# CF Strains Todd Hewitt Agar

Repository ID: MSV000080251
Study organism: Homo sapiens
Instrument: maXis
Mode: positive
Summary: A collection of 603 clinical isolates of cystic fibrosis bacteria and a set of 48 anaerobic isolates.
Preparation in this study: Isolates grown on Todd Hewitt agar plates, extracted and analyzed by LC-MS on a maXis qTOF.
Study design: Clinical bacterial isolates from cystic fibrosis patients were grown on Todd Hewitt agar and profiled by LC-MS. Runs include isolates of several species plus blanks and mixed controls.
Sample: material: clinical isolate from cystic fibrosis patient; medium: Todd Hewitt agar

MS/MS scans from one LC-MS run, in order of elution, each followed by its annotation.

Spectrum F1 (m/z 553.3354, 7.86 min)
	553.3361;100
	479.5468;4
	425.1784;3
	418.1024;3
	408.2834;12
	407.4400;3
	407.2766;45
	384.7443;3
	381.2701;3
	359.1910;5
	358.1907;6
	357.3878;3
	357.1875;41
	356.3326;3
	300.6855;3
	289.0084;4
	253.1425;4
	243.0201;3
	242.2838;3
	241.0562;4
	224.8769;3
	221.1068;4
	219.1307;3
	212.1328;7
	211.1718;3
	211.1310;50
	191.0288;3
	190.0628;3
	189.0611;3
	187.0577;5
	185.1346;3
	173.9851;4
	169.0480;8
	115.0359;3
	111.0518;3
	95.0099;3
C28H50NaO9+; most likely C28H50O9 as [M+Na]+. No structure assigned. Likely class: Fatty Acyls. Estimated probability 0.94.
Annotated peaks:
- 95.0099 C3H4NaO2+
- 115.0359 C3H8NaO3+
- 169.0480 C8H9O4+
- 187.0577 C6H12NaO5+
- 241.0562 C7H13O9+
- 253.1425 C14H21O4+
- 407.2766 C22H40NaO5+ (C6H10O4 lost)
- 425.1784 C19H30NaO9+ (C9H20 lost)
- 553.3361 precursor
Possible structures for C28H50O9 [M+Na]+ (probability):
- CCCCCCC=CCC(CC(=O)OC(CCCCCCC)CC(=O)O)OC1OC(C)C(O)C(O)C1O 12%
- CCCCCCCC=CC(CC(=O)O)OC(=O)CC(CCCCCCC)OC1OC(C)C(O)C(O)C1O (in silico) 11%
- other 77%

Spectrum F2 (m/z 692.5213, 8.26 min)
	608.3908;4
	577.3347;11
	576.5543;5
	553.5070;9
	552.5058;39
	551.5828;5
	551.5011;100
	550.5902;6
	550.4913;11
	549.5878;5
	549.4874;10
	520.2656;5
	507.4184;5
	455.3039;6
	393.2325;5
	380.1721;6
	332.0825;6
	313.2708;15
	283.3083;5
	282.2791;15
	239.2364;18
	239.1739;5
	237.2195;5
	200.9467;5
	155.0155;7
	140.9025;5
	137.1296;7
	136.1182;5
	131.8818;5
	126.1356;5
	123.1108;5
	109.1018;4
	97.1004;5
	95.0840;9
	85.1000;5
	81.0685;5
Level 3: PE 32:0 | C37H74NO8P | [M+H]+.
Annotated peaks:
- 81.0685 C6H9+
- 85.1000 C6H13+
- 95.0840 C7H11+
- 97.1004 C7H13+
- 109.1018 C8H13+
- 237.2195 C16H29O+
- 239.2364 C16H31O+
- 282.2791 C18H36NO+
- 313.2708 C19H37O3+
- 507.4184 C28H60O5P+ (C9H15NO3 lost)
- 549.4874 C35H65O4+ (C2H10NO4P lost)
- 550.4913 C31H69NO4P+ (C6H6O4 lost)
- 551.5011 C35H67O4+ (C2H8NO4P lost)

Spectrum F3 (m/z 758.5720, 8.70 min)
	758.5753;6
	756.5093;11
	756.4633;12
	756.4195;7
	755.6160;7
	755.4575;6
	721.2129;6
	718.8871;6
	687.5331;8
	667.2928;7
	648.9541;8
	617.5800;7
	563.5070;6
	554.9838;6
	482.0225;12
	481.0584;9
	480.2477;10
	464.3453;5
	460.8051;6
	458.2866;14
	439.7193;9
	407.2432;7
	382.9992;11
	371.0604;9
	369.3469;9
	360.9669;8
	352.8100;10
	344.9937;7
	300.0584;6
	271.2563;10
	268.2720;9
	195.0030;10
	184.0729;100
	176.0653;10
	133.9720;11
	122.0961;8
PC 34:2, C42H80NO8P, [M+H]+; phosphatidylcholine by its class-specific fragments. Only the total of carbons and double bonds is known.
Annotated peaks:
- 122.0961 C8H12N+
- 184.0729 C5H15NO4P+
- 458.2866 C20H45NO8P+
- 464.3453 C24H51NO5P+
- 687.5331 C39H76O7P+ (C3H5NO lost)
- 758.5753 precursor

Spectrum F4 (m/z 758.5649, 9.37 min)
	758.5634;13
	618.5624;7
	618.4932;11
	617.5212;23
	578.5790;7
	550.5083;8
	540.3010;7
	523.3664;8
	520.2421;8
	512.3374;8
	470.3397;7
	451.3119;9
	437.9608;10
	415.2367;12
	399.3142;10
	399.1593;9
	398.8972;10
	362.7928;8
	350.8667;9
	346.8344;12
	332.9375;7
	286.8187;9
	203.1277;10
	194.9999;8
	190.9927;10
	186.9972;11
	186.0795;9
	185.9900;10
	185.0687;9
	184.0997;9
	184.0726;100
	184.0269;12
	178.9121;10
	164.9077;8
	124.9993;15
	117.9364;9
phosphatidylcholine; PC 34:2; C42H80NO8P; [M+H]+. Sum composition; the individual chains are not resolved.
Annotated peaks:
- 124.9993 C2H6O4P+
- 184.0726 C5H15NO4P+
- 203.1277 C10H19O4+
- 415.2367 C25H36O3P+
- 470.3397 C26H49NO4P+
- 758.5634 precursor

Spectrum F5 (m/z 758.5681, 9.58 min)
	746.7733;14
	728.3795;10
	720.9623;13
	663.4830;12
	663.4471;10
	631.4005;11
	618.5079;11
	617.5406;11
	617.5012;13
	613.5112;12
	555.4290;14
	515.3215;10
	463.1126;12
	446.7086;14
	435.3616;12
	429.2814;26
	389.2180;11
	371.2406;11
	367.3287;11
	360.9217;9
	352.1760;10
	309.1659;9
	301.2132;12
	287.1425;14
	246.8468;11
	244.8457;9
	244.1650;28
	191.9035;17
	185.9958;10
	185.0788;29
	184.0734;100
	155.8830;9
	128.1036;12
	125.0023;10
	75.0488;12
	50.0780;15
Fragments are those of a phosphatidylcholine. Mass fits PC 34:2, C42H80NO8P, as [M+H]+.
Annotated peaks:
- 184.0734 C5H15NO4P+
- 185.9958 C6H5NO4P+
- 287.1425 C21H19O+
- 301.2132 C20H29O2+
- 618.5079 C38H68NO5+ (C4H13O3P lost)

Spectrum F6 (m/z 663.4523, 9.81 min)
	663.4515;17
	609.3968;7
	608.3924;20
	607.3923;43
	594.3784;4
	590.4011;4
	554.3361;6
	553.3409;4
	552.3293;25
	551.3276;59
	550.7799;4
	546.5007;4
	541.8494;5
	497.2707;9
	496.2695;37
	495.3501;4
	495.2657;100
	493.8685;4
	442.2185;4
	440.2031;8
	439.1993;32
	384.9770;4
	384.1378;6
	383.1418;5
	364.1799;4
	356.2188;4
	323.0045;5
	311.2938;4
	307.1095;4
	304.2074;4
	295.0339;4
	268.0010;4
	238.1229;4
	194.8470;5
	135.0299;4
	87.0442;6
Level 3: C42H63O4P | [M+H]+ | Tris(2,4-di-tert-butylphenyl)phosphate or isomer | CC(C)(C)c1ccc(OP(=O)(Oc2ccc(C(C)(C)C)cc2C(C)(C)C)Oc2ccc(C(C)(C)C)cc2C(C)(C)C)c(C(C)(C)C)c1. Class: Organic phosphoric acids and derivatives.
Annotated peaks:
- 383.1418 C22H24O4P+
- 439.1993 C26H32O4P+
- 495.2657 C30H40O4P+ (C12H24 lost)
- 551.3276 C34H48O4P+ (C8H16 lost)
- 607.3923 C38H56O4P+ (C4H8 lost)
- 663.4515 precursor
